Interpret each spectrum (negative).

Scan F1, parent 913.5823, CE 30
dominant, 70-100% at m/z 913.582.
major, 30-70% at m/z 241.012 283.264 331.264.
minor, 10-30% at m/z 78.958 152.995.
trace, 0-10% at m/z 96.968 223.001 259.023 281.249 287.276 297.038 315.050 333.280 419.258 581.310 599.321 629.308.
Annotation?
[M-H]- of PI 18:0_22:4, C49H87O13P (rule-based lipid annotation). Eluted at 4.8 min.
Annotated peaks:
- 913.582: C49H86O13P- precursor
- 599.321: C27H52O12P-
- 581.310: C27H50O11P-
- 419.258: C21H40O6P-
- 333.280: C22H37O2-
- 331.264: C22H35O2-
- 297.038: C9H14O9P-
- 283.264: C18H35O2-
- 281.249: C18H33O2-
- 259.023: C6H12O9P-
- 241.012: C6H10O8P-
- 223.001: C6H8O7P-
- 152.995: C3H6O5P-

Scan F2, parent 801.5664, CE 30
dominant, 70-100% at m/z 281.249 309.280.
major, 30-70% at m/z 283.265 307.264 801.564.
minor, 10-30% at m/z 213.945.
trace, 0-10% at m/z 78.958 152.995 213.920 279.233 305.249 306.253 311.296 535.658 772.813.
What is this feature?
Lipid: PG 18:1_20:1 (C44H83O10P, [M-H]-). Chain lengths come from the fragments; sn-positions and double-bond positions are open. Eluted at 4.8 min.
Annotated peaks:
- 801.564: C44H82O10P- precursor
- 309.280: C20H37O2-
- 307.264: C20H35O2-
- 283.265: C18H35O2-
- 281.249: C18H33O2-

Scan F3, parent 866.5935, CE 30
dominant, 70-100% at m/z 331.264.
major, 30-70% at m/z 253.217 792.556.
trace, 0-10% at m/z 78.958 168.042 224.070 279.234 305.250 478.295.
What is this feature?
PC 16:1_22:4, C46H82NO8P, [M+CH3COO]-; phosphatidylcholine by its class-specific fragments. Double-bond positions are not determined. Eluted at 4.8 min.
Annotated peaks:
- 792.556: C45H79NO8P- (C3H6O2 lost)
- 478.295: C23H45NO7P-
- 331.264: C22H35O2-
- 253.217: C16H29O2-

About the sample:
Species: Homo sapiens
MS platform: Thermo Q Exactive HF hybrid Orbitrap
Preparation in this study: Cells extracted with methanol/MTBE; reversed-phase CSH C18 UHPLC with Q Exactive HF Orbitrap, positive and negative ESI; MS-DIAL processing.
Sample: time: 12 days; treatment: fatty acid supplementation; method: reversed phase C18, negative mode; material: iPSC-derived cardiomyocytes; mass range: lowmz; genotype: HADHA mutant
Study: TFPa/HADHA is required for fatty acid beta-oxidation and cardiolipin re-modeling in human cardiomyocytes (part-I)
